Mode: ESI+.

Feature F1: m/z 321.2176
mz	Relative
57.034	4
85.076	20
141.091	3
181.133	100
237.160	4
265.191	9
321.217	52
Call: Ion formula C18H29N2O3+; adduct and structure open. It comes off at 3.1 min.
Peaks: m/z 321.217 precursor; m/z 265.191 C15H25N2O2+ (loss of C3H4O); m/z 181.133 C10H17N2O+; m/z 85.076 C4H9N2+; m/z 57.034 C3H5O+

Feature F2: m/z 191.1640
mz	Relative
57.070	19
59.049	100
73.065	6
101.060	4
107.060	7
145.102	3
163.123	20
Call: Ion C10H23O3+, likely [M+H]+ of C10H22O3; structure open. It comes off at 3.0 min.
Peaks: m/z 101.060 C5H9O2+ (loss of C5H14O); m/z 73.065 C4H9O+; m/z 59.049 C3H7O+; m/z 57.070 C4H9+
Structure candidates for C10H22O3 [M+H]+, most likely first: 1-(1-butoxypropan-2-yloxy)propan-2-ol, CCCCOCC(C)OCC(C)O 0.24; 2-(2-butoxypropoxy)propan-1-ol, CCCCOC(C)COC(C)CO 0.05; 3-(3-butoxypropoxy)propan-1-ol, CCCCOCCCOCCCO (in silico) 0.03; none of these 0.68

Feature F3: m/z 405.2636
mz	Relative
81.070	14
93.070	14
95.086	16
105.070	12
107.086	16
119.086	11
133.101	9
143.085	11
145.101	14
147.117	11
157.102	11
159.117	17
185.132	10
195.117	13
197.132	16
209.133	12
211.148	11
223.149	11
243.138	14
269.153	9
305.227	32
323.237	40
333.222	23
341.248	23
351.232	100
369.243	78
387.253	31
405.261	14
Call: Ion C24H37O5+, likely [M+H]+ of C24H36O5; structure open. It comes off at 3.1 min.
Peaks: m/z 405.261 precursor; m/z 387.253 C24H35O4+ (loss of H2O); m/z 369.243 C24H33O3+ (loss of 2 H2O); m/z 351.232 C24H31O2+ (loss of 3 H2O); m/z 341.248 C23H33O2+ (loss of CH2O2 + H2O); m/z 333.222 C24H29O+ (loss of H8O4); m/z 323.237 C23H31O+ (loss of CH6O4); m/z 305.227 C23H29+; m/z 243.138 C16H19O2+; m/z 211.148 C16H19+; m/z 209.133 C16H17+; m/z 197.132 C15H17+; m/z 195.117 C15H15+; m/z 185.132 C14H17+; m/z 159.117 C12H15+; m/z 157.102 C12H13+; m/z 147.117 C11H15+; m/z 145.101 C11H13+; m/z 143.085 C11H11+; m/z 133.101 C10H13+; m/z 119.086 C9H11+; m/z 107.086 C8H11+; m/z 105.070 C8H9+; m/z 95.086 C7H11+; m/z 93.070 C7H9+; m/z 81.070 C6H9+
Structure candidates for C24H36O5 [M+H]+, most likely first: 12alpha-hydroxy-3,7-diketocholanic acid, CC(CCC(=O)O)C1CCC2C3C(=O)CC4CC(=O)CCC4(C)C3CC(O)C12C 0.15; 3alpha,12alpha-Dihydroxy-6-oxo-5beta-chol-7-en-24-oic Acid, CC(CCC(=O)O)C1CCC2C3=CC(=O)C4CC(O)CCC4(C)C3CC(O)C21C 0.09; 6,7-diketolithocholic acid, CC(CCC(=O)O)C1CCC2C3C(=O)C(=O)C4CC(O)CCC4(C)C3CCC12C 0.04; 3alpha-Hydroxy-1,7-dioxo-5beta-cholan-24-oic Acid, CC(CCC(=O)O)C1CCC2C3C(=O)CC4CC(O)CC(=O)C4(C)C3CCC12C 0.04; 2beta,3beta-Dihydroxy-6-oxo-5alpha-chol-7-en-24-oic acid, CC(CCC(=O)O)C1CCC2C3=CC(=O)C4CC(O)C(O)CC4(C)C3CCC21C 0.03; none of these 0.65

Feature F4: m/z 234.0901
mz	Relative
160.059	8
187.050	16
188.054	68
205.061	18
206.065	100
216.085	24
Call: Unknown. It comes off at 3.0 min.

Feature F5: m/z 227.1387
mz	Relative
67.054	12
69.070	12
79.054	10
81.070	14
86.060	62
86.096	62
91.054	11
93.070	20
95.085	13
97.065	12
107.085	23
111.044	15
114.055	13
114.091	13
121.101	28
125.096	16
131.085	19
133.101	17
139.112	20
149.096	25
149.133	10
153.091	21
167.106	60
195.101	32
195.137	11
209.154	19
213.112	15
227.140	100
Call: Ion formula C11H19N2O3+; adduct and structure open. Class: Carboxylic acids and derivatives. It comes off at 3.2 min.
Peaks: m/z 227.140 precursor; m/z 167.106 C10H15O2+ (loss of CH4N2O); m/z 153.091 C9H13O2+ (loss of C2H6N2O); m/z 149.096 C10H13O+ (loss of CH6N2O2); m/z 139.112 C9H15O+ (loss of C2H4N2O2); m/z 133.101 C10H13+ (loss of CH6N2O3); m/z 131.085 C10H11+ (loss of CH8N2O3); m/z 125.096 C8H13O+; m/z 121.101 C9H13+; m/z 114.091 C6H12NO+; m/z 114.055 C5H8NO2+; m/z 111.044 C6H7O2+; m/z 107.085 C8H11+; m/z 97.065 C6H9O+; m/z 95.085 C7H11+; m/z 93.070 C7H9+; m/z 91.054 C7H7+; m/z 86.096 C5H12N+; m/z 86.060 C4H8NO+; m/z 81.070 C6H9+; m/z 79.054 C6H7+; m/z 69.070 C5H9+; m/z 67.054 C5H7+

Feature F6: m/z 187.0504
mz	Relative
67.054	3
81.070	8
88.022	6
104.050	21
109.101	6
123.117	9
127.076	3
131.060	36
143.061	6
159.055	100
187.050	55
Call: Ion formula C10H7N2O2+; adduct and structure open. Possibly formed in the source. It comes off at 3.0 min.
Peaks: m/z 187.050 precursor; m/z 159.055 C9H7N2O+ (loss of CO); m/z 143.061 C9H7N2+ (loss of CO2); m/z 131.060 C8H7N2+ (loss of C2O2); m/z 104.050 C7H6N+ (loss of C3HNO2)

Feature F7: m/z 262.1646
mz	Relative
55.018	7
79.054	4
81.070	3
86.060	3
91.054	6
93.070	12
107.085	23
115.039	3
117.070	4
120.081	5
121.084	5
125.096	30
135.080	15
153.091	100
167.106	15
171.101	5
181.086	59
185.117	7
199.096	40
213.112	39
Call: Ion C12H24NO5+, likely [M+NH4]+ of C12H20O5; structure open. It comes off at 3.1 min.
Peaks: m/z 213.112 C11H17O4+ (loss of CH7NO); m/z 199.096 C10H15O4+ (loss of C2H9NO); m/z 185.117 C10H17O3+ (loss of C2H7NO2); m/z 181.086 C10H13O3+ (loss of C2H11NO2); m/z 171.101 C9H15O3+ (loss of C3H9NO2); m/z 167.106 C10H15O2+ (loss of C2H9NO3); m/z 153.091 C9H13O2+; m/z 135.080 C9H11O+; m/z 125.096 C8H13O+; m/z 117.070 C9H9+; m/z 107.085 C8H11+; m/z 93.070 C7H9+; m/z 91.054 C7H7+; m/z 79.054 C6H7+; m/z 55.018 C3H3O+
Structure candidates for C12H20O5 [M+NH4]+, most likely first: dimethyl 4-oxodecanedioate, COC(=O)CCCCCC(=O)CCC(=O)OC 0.42; dimethyl 5-oxodecanedioate, COC(=O)CCCCC(=O)CCCC(=O)OC 0.04; none of these 0.54

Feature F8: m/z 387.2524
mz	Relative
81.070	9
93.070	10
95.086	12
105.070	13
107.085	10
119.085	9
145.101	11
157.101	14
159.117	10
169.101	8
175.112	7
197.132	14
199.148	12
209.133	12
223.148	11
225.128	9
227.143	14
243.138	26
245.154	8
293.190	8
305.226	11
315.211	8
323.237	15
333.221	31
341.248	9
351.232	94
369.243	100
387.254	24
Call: Ion formula C24H35O4+; adduct and structure open. It comes off at 3.2 min.
Peaks: m/z 387.254 precursor; m/z 369.243 C24H33O3+ (loss of H2O); m/z 351.232 C24H31O2+ (loss of 2 H2O); m/z 341.248 C23H33O2+ (loss of CH2O2); m/z 333.221 C24H29O+ (loss of 3 H2O); m/z 323.237 C23H31O+ (loss of CH2O2 + H2O); m/z 315.211 C24H27+ (loss of H8O4); m/z 305.226 C23H29+ (loss of CH6O4); m/z 293.190 C21H25O+ (loss of C3H10O3); m/z 245.154 C16H21O2+; m/z 243.138 C16H19O2+; m/z 227.143 C16H19O+; m/z 225.128 C16H17O+; m/z 223.148 C17H19+; m/z 209.133 C16H17+; m/z 199.148 C15H19+; m/z 197.132 C15H17+; m/z 175.112 C12H15O+; m/z 169.101 C13H13+; m/z 159.117 C12H15+; m/z 157.101 C12H13+; m/z 145.101 C11H13+; m/z 119.085 C9H11+; m/z 107.085 C8H11+; m/z 105.070 C8H9+; m/z 95.086 C7H11+; m/z 93.070 C7H9+; m/z 81.070 C6H9+

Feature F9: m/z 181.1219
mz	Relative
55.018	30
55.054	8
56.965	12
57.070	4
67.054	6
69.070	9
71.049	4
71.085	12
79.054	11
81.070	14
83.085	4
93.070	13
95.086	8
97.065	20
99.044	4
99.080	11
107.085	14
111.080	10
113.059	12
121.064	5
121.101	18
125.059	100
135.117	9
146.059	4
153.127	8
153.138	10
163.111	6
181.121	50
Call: Ion formula C11H17O2+; adduct and structure open. It comes off at 3.3 min.
Peaks: m/z 181.121 precursor; m/z 163.111 C11H15O+ (loss of H2O); m/z 153.127 C10H17O+ (loss of CO); m/z 135.117 C10H15+ (loss of CH2O2); m/z 125.059 C7H9O2+ (loss of C4H8); m/z 121.101 C9H13+ (loss of C2H4O2); m/z 121.064 C8H9O+ (loss of C3H8O); m/z 113.059 C6H9O2+ (loss of C5H8); m/z 111.080 C7H11O+ (loss of C4H6O); m/z 107.085 C8H11+ (loss of C3H6O2); m/z 99.080 C6H11O+ (loss of C5H6O); m/z 97.065 C6H9O+ (loss of C5H8O); m/z 95.086 C7H11+ (loss of C4H6O2); m/z 93.070 C7H9+ (loss of C4H8O2); m/z 83.085 C6H11+ (loss of C5H6O2); m/z 81.070 C6H9+; m/z 79.054 C6H7+; m/z 71.085 C5H11+; m/z 71.049 C4H7O+; m/z 69.070 C5H9+; m/z 67.054 C5H7+; m/z 55.054 C4H7+; m/z 55.018 C3H3O+

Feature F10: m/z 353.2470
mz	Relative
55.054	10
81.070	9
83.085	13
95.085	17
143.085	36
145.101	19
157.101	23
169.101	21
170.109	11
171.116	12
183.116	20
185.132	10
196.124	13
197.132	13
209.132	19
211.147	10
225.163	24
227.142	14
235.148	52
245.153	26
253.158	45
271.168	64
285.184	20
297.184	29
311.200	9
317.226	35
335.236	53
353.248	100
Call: Ion formula C24H33O2+; adduct and structure open. It comes off at 3.1 min.
Peaks: m/z 353.248 precursor; m/z 335.236 C24H31O+ (loss of H2O); m/z 317.226 C24H29+ (loss of 2 H2O); m/z 311.200 C21H27O2+ (loss of C3H6); m/z 297.184 C20H25O2+ (loss of C4H8); m/z 285.184 C19H25O2+ (loss of C5H8); m/z 271.168 C18H23O2+ (loss of C6H10); m/z 253.158 C18H21O+; m/z 245.153 C16H21O2+; m/z 235.148 C18H19+; m/z 227.142 C16H19O+; m/z 225.163 C17H21+; m/z 211.147 C16H19+; m/z 209.132 C16H17+; m/z 197.132 C15H17+; m/z 196.124 C15H16+•; m/z 185.132 C14H17+; m/z 183.116 C14H15+; m/z 171.116 C13H15+; m/z 170.109 C13H14+•; m/z 169.101 C13H13+; m/z 157.101 C12H13+; m/z 145.101 C11H13+; m/z 143.085 C11H11+; m/z 95.085 C7H11+; m/z 83.085 C6H11+; m/z 81.070 C6H9+; m/z 55.054 C4H7+

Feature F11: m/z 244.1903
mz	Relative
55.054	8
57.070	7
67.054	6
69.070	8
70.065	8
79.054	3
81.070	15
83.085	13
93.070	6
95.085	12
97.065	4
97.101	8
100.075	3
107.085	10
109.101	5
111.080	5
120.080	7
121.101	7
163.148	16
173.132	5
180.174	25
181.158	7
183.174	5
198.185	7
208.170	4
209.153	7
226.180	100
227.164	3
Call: Ion C13H26NO3+, likely [M+H]+ of C13H25NO3; structure open. It comes off at 3.1 min.
Peaks: m/z 226.180 C13H24NO2+ (loss of H2O); m/z 209.153 C13H21O2+ (loss of H2O + NH3); m/z 198.185 C12H24NO+ (loss of CH2O2); m/z 183.174 C12H23O+ (loss of CH3NO2); m/z 181.158 C12H21O+ (loss of CH5NO2); m/z 180.174 C12H22N+ (loss of CH2O2 + H2O); m/z 173.132 C13H17+ (loss of H9NO3); m/z 163.148 C12H19+ (loss of CH7NO3); m/z 121.101 C9H13+; m/z 120.080 C8H10N+; m/z 111.080 C7H11O+; m/z 109.101 C8H13+; m/z 107.085 C8H11+; m/z 97.101 C7H13+; m/z 95.085 C7H11+; m/z 93.070 C7H9+; m/z 83.085 C6H11+; m/z 81.070 C6H9+; m/z 70.065 C4H8N+; m/z 69.070 C5H9+; m/z 67.054 C5H7+; m/z 57.070 C4H9+; m/z 55.054 C4H7+
Structure candidates for C13H25NO3 [M+H]+, most likely first: 13-amino-13-oxotridecanoic acid, NC(=O)CCCCCCCCCCCC(=O)O (in silico) 0.21; none of these 0.79

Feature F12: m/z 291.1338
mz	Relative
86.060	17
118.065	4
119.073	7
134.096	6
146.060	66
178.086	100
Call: Ion C15H19N2O4+, likely [M+H]+ of C15H18N2O4; structure open. It comes off at 3.1 min.
Peaks: m/z 178.086 C10H12NO2+; m/z 146.060 C9H8NO+; m/z 134.096 C9H12N+; m/z 86.060 C4H8NO+

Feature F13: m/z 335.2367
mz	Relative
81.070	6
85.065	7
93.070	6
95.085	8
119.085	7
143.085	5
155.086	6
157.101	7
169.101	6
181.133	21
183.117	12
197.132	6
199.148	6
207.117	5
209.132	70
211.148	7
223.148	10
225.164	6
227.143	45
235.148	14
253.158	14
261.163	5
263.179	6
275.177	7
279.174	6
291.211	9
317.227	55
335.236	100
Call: Ion formula probably C24H31O+. Possibly formed in the source. It comes off at 3.2 min.
Peaks: m/z 335.236 precursor; m/z 317.227 C24H29+ (loss of H2O); m/z 291.211 C22H27+ (loss of C2H4O); m/z 279.174 C20H23O+ (loss of C4H8); m/z 263.179 C20H23+ (loss of C4H8O); m/z 261.163 C20H21+ (loss of C4H10O); m/z 253.158 C18H21O+ (loss of C6H10); m/z 235.148 C18H19+; m/z 227.143 C16H19O+; m/z 225.164 C17H21+; m/z 223.148 C17H19+; m/z 211.148 C16H19+; m/z 209.132 C16H17+; m/z 207.117 C16H15+; m/z 199.148 C15H19+; m/z 197.132 C15H17+; m/z 183.117 C14H15+; m/z 169.101 C13H13+; m/z 157.101 C12H13+; m/z 155.086 C12H11+; m/z 143.085 C11H11+; m/z 119.085 C9H11+; m/z 95.085 C7H11+; m/z 93.070 C7H9+; m/z 85.065 C5H9O+; m/z 81.070 C6H9+

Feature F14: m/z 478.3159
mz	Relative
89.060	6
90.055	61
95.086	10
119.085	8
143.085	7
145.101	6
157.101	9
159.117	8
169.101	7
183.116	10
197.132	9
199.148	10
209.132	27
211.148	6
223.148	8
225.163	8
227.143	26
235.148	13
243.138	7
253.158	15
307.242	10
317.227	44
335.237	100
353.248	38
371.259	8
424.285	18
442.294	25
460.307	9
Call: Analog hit: Ala-aMCA | CC(NC(=O)CCC(C)C1CCC2C3C(O)C(O)C4CC(O)CCC4(C)C3CCC12C)C(=O)O | [M+H]+ | delta -2.0157 | -H2. So [M+H]+ of C27H43NO6. Likely change: two fewer hydrogens (one more ring or double bond). The link is tentative. It comes off at 3.2 min.
Peaks: m/z 460.307 C27H42NO5+ (loss of H2O); m/z 442.294 C27H40NO4+ (loss of 2 H2O); m/z 424.285 C27H38NO3+ (loss of 3 H2O); m/z 353.248 C24H33O2+; m/z 335.237 C24H31O+; m/z 317.227 C24H29+; m/z 235.148 C18H19+; m/z 227.143 C16H19O+; m/z 225.163 C17H21+; m/z 223.148 C17H19+; m/z 211.148 C16H19+; m/z 209.132 C16H17+; m/z 199.148 C15H19+; m/z 197.132 C15H17+; m/z 183.116 C14H15+; m/z 169.101 C13H13+; m/z 159.117 C12H15+; m/z 157.101 C12H13+; m/z 145.101 C11H13+; m/z 143.085 C11H11+; m/z 119.085 C9H11+; m/z 95.086 C7H11+; m/z 90.055 C3H8NO2+

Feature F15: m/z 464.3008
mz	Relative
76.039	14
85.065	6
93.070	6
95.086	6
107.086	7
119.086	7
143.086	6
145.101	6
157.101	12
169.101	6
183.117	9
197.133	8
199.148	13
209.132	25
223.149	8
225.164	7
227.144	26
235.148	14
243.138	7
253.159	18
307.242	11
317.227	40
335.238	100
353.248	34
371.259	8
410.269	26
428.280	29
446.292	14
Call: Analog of glycocholic acid (CC(CCC(=O)NCC(=O)O)C1CCC2C3C(O)CC4CC(O)CCC4(C)C3CC(O)C12C); mass difference -2.0157, -H2. That gives C26H41NO6 ([M+H]+). Suggests two fewer hydrogens (one more ring or double bond). Treat the relationship as a lead only. It comes off at 3.0 min.
Peaks: m/z 446.292 C26H40NO5+ (loss of H2O); m/z 428.280 C26H38NO4+ (loss of 2 H2O); m/z 410.269 C26H36NO3+ (loss of 3 H2O); m/z 353.248 C24H33O2+; m/z 335.238 C24H31O+; m/z 317.227 C24H29+; m/z 307.242 C23H31+; m/z 253.159 C18H21O+; m/z 235.148 C18H19+; m/z 227.144 C16H19O+; m/z 225.164 C17H21+; m/z 223.149 C17H19+; m/z 209.132 C16H17+; m/z 199.148 C15H19+; m/z 197.133 C15H17+; m/z 183.117 C14H15+; m/z 169.101 C13H13+; m/z 157.101 C12H13+; m/z 145.101 C11H13+; m/z 143.086 C11H11+; m/z 119.086 C9H11+; m/z 107.086 C8H11+; m/z 76.039 C2H6NO2+

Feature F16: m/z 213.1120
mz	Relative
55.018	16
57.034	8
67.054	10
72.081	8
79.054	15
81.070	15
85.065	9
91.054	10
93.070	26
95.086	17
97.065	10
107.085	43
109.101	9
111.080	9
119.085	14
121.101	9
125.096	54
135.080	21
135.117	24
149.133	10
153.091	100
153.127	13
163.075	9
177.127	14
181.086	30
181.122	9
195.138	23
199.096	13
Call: Ion formula C11H17O4+; adduct and structure open. Possibly formed in the source. It comes off at 3.1 min.
Peaks: m/z 199.096 C10H15O4+ (loss of CH2); m/z 181.086 C10H13O3+ (loss of CH4O); m/z 163.075 C10H11O2+ (loss of CH6O2); m/z 153.091 C9H13O2+ (loss of C2H4O2); m/z 135.117 C10H15+ (loss of CH2O4); m/z 135.080 C9H11O+ (loss of C2H6O3); m/z 125.096 C8H13O+ (loss of C3H4O3); m/z 121.101 C9H13+ (loss of C2H4O4); m/z 119.085 C9H11+ (loss of C2H6O4); m/z 111.080 C7H11O+; m/z 109.101 C8H13+; m/z 107.085 C8H11+; m/z 97.065 C6H9O+; m/z 95.086 C7H11+; m/z 93.070 C7H9+; m/z 91.054 C7H7+; m/z 85.065 C5H9O+; m/z 81.070 C6H9+; m/z 79.054 C6H7+; m/z 67.054 C5H7+; m/z 57.034 C3H5O+; m/z 55.018 C3H3O+

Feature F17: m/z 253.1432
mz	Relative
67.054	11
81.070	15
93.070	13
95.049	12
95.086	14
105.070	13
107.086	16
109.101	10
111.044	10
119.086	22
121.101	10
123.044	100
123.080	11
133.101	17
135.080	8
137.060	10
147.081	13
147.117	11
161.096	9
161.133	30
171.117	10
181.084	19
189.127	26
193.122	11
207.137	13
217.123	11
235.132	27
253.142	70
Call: Ion C14H21O4+, likely [M+H]+ of C14H20O4; structure open. It comes off at 3.0 min.
Peaks: m/z 253.142 precursor; m/z 235.132 C14H19O3+ (loss of H2O); m/z 217.123 C14H17O2+ (loss of 2 H2O); m/z 193.122 C12H17O2+ (loss of C2H4O2); m/z 189.127 C13H17O+ (loss of CH2O2 + H2O); m/z 171.117 C13H15+ (loss of CH6O4); m/z 161.133 C12H17+ (loss of C2H4O4); m/z 161.096 C11H13O+ (loss of C3H8O3); m/z 147.117 C11H15+; m/z 147.081 C10H11O+; m/z 137.060 C8H9O2+; m/z 135.080 C9H11O+; m/z 133.101 C10H13+; m/z 123.080 C8H11O+; m/z 123.044 C7H7O2+; m/z 121.101 C9H13+; m/z 119.086 C9H11+; m/z 111.044 C6H7O2+; m/z 109.101 C8H13+; m/z 107.086 C8H11+; m/z 105.070 C8H9+; m/z 95.086 C7H11+; m/z 95.049 C6H7O+; m/z 93.070 C7H9+; m/z 81.070 C6H9+; m/z 67.054 C5H7+

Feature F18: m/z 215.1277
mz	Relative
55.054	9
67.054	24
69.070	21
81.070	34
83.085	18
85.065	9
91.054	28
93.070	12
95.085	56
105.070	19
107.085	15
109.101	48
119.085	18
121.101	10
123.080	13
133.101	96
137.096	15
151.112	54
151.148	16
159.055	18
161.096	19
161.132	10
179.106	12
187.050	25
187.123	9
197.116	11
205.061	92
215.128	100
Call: Ion formula C11H19O4+; adduct and structure open. It comes off at 3.2 min.
Peaks: m/z 215.128 precursor; m/z 179.106 C11H15O2+ (loss of 2 H2O); m/z 161.096 C11H13O+ (loss of 3 H2O); m/z 151.112 C10H15O+ (loss of CH2O2 + H2O); m/z 137.096 C9H13O+ (loss of C2H6O3); m/z 133.101 C10H13+ (loss of CH6O4); m/z 123.080 C8H11O+ (loss of C3H8O3); m/z 121.101 C9H13+ (loss of C2H6O4); m/z 119.085 C9H11+ (loss of C2H8O4); m/z 109.101 C8H13+; m/z 107.085 C8H11+; m/z 105.070 C8H9+; m/z 95.085 C7H11+; m/z 93.070 C7H9+; m/z 91.054 C7H7+; m/z 85.065 C5H9O+; m/z 83.085 C6H11+; m/z 81.070 C6H9+; m/z 69.070 C5H9+; m/z 67.054 C5H7+; m/z 55.054 C4H7+

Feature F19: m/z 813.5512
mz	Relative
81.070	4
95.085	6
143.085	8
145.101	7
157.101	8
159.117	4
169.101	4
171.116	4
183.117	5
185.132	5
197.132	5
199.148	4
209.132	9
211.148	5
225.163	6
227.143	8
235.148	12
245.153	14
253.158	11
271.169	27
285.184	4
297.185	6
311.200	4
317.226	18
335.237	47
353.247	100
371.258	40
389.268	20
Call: Ion formula C48H77O10+; adduct and structure open. It comes off at 3.2 min.
Peaks: m/z 389.268 C24H37O4+; m/z 371.258 C24H35O3+; m/z 353.247 C24H33O2+; m/z 335.237 C24H31O+; m/z 317.226 C24H29+; m/z 311.200 C21H27O2+; m/z 297.185 C20H25O2+; m/z 285.184 C19H25O2+; m/z 271.169 C18H23O2+; m/z 253.158 C18H21O+; m/z 245.153 C16H21O2+; m/z 235.148 C18H19+; m/z 227.143 C16H19O+; m/z 225.163 C17H21+; m/z 211.148 C16H19+; m/z 209.132 C16H17+; m/z 199.148 C15H19+; m/z 197.132 C15H17+; m/z 185.132 C14H17+; m/z 183.117 C14H15+; m/z 169.101 C13H13+; m/z 157.101 C12H13+; m/z 145.101 C11H13+; m/z 143.085 C11H11+; m/z 95.085 C7H11+
Structure candidates for C24H38O5 [2M+H]+, most likely first: 3-alpha-7-beta-12-keto, CC(CCC(=O)O)C1CCC2C3C(O)CC4CC(O)CCC4(C)C3CC(=O)C12C 0.30; none of these 0.70

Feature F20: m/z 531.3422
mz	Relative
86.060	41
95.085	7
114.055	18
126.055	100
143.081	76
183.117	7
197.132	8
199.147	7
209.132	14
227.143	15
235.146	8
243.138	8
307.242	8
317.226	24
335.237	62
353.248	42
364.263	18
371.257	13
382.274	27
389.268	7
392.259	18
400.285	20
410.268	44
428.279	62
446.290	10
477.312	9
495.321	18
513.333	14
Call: Ion formula probably C30H47N2O6+. It comes off at 3.2 min.
Peaks: m/z 513.333 C30H45N2O5+ (loss of H2O); m/z 495.321 C30H43N2O4+ (loss of 2 H2O); m/z 477.312 C30H41N2O3+ (loss of 3 H2O); m/z 446.290 C26H40NO5+ (loss of C4H7NO); m/z 428.279 C26H38NO4+; m/z 410.268 C26H36NO3+; m/z 400.285 C25H38NO3+; m/z 389.268 C24H37O4+; m/z 382.274 C25H36NO2+; m/z 371.257 C24H35O3+; m/z 364.263 C25H34NO+; m/z 353.248 C24H33O2+; m/z 335.237 C24H31O+; m/z 307.242 C23H31+; m/z 243.138 C16H19O2+; m/z 227.143 C16H19O+; m/z 209.132 C16H17+; m/z 197.132 C15H17+; m/z 183.117 C14H15+; m/z 143.081 C6H11N2O2+; m/z 126.055 C6H8NO2+; m/z 114.055 C5H8NO2+; m/z 95.085 C7H11+; m/z 86.060 C4H8NO+

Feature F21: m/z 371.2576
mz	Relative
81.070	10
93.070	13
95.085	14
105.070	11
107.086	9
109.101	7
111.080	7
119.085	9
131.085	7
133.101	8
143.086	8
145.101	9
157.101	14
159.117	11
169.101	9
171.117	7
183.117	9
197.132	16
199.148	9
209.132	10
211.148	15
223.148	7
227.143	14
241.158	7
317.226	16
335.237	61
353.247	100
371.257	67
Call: Ion formula C24H35O3+; adduct and structure open. It comes off at 3.2 min.
Peaks: m/z 371.257 precursor; m/z 353.247 C24H33O2+ (loss of H2O); m/z 335.237 C24H31O+ (loss of 2 H2O); m/z 317.226 C24H29+ (loss of 3 H2O); m/z 241.158 C17H21O+; m/z 227.143 C16H19O+; m/z 223.148 C17H19+; m/z 211.148 C16H19+; m/z 209.132 C16H17+; m/z 199.148 C15H19+; m/z 197.132 C15H17+; m/z 183.117 C14H15+; m/z 171.117 C13H15+; m/z 169.101 C13H13+; m/z 159.117 C12H15+; m/z 157.101 C12H13+; m/z 145.101 C11H13+; m/z 143.086 C11H11+; m/z 133.101 C10H13+; m/z 131.085 C10H11+; m/z 119.085 C9H11+; m/z 111.080 C7H11O+; m/z 109.101 C8H13+; m/z 107.086 C8H11+; m/z 105.070 C8H9+; m/z 95.085 C7H11+; m/z 93.070 C7H9+; m/z 81.070 C6H9+

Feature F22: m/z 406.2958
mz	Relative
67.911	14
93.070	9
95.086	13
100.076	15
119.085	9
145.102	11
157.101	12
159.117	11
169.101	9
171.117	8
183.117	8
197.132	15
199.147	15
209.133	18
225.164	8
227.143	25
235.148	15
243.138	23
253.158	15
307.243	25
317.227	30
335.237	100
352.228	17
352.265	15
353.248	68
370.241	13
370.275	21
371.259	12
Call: Ion C24H40NO4+, likely [M+H]+ of C24H39NO4; structure open. It comes off at 3.1 min.
Peaks: m/z 371.259 C24H35O3+ (loss of H2O + NH3); m/z 370.275 C24H36NO2+ (loss of 2 H2O); m/z 353.248 C24H33O2+ (loss of 2 H2O + NH3); m/z 352.265 C24H34NO+ (loss of 3 H2O); m/z 335.237 C24H31O+ (loss of H9NO3); m/z 317.227 C24H29+ (loss of H11NO4); m/z 307.243 C23H31+ (loss of CH9NO4); m/z 209.133 C16H17+; m/z 199.147 C15H19+; m/z 197.132 C15H17+; m/z 183.117 C14H15+; m/z 171.117 C13H15+; m/z 169.101 C13H13+; m/z 159.117 C12H15+; m/z 157.101 C12H13+; m/z 145.102 C11H13+; m/z 119.085 C9H11+; m/z 100.076 C5H10NO+; m/z 95.086 C7H11+; m/z 93.070 C7H9+
Structure candidates for C24H39NO4 [M+H]+, most likely first: CC(CCC(N)=O)C1CCC2C3C(=O)CC4CC(O)CCC4(C)C3CC(O)C12C (in silico) 0.15; none of these 0.85

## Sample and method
Source given for the study: community of bacterial strains
Acquired on: Q Exactive Plus
Setting: sponge inner cup
Extract: ethyl acetate
Material: bacterial culture ethyl acetate extract
Medium: marine broth
Method: Q Exactive Plus, C18, positive mode
Title: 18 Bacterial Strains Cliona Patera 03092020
